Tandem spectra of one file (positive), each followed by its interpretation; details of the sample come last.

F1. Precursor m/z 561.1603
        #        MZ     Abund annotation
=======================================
        1  207.0649       100 C11H11O4+
        2  175.0388        61 C10H7O3+
        3  147.0439        27 C9H7O2+
        4  119.0494        21  C8H7O+
        5  163.0385        14 C9H7O3+
        6   91.0546         7   C7H7+
        7  237.1843         3
        8  543.1480         3
        9  379.0811         2
Annotation: Ion formula C27H29O13+; adduct and structure open. tR 1.9 min.

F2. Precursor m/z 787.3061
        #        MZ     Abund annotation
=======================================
        1  201.0541       100 C12H9O3+
        2  650.2219        81 C34H36NO12+
        3  121.0648        75  C8H9O+
        4  323.0908        68 C19H15O5+
        5  460.1740        49 C27H26NO6+
        6  297.1109        27 C18H17O4+
        7  265.0856        22 C17H13O3+
        8  364.1164        19
        9   85.0291        19 C4H5O2+
       10  787.3069        19 C42H47N2O13+ precursor
       11  282.0889        16 C17H14O4+•
       12  488.1685        12
       13  291.0644        10 C18H11O4+
       14  164.0702         9 C9H10NO2+
       15   69.0341         9  C4H5O+
       16  622.2264         7
       17  244.0596         6 C13H10NO4+
       18  485.1408         6 C20H25N2O12+
       19   97.0289         5 C5H5O2+
Annotation: C42H47N2O13+; most likely C42H46N2O13 as [M+H]+. No structure assigned. tR 1.9 min.

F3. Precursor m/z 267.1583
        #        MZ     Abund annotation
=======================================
        1  267.1582       100 C15H23O4+ precursor
        2  107.0856        55  C8H11+
        3  203.1424        41 C14H19O+
        4  177.1268        39 C12H17O+
        5  111.0804        32 C7H11O+
        6  249.1477        29 C15H21O3+
        7   97.0650        27  C6H9O+
        8  221.1529        26 C14H21O2+
        9  179.0700        22 C10H11O3+
       10  105.0702        19   C8H9+
       11  119.0856        16  C9H11+
       12  161.1318        14 C12H17+
       13  133.1008        14 C10H13+
       14  125.0961        13 C8H13O+
       15  107.0494        13  C7H7O+
       16  175.1116        13 C12H15O+
       17  105.0337        13  C7H5O+
       18  153.0904        13 C9H13O2+
       19  231.1369        13 C15H19O2+
       20  185.1321        12 C14H17+
       21   69.0341        11  C4H5O+
       22   69.0704        11   C5H9+
       23   81.0703        11   C6H9+
       24  151.0750        10 C9H11O2+
       25  191.1063        10 C12H15O2+
       26  165.0908        10 C10H13O2+
       27  159.1165        10 C12H15+
       28  157.1007         9 C12H13+
Annotation: Ion formula C15H23O4+; adduct and structure open. tR 2.0 min.

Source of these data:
Organism: Solanum tuberosum
MS platform: Orbitrap
Study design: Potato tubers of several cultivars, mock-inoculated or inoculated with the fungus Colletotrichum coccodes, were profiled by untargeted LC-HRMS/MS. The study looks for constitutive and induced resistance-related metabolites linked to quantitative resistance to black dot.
Material: tuber skin (periderm)
Extract: methanol with 1% acetic acid
Repository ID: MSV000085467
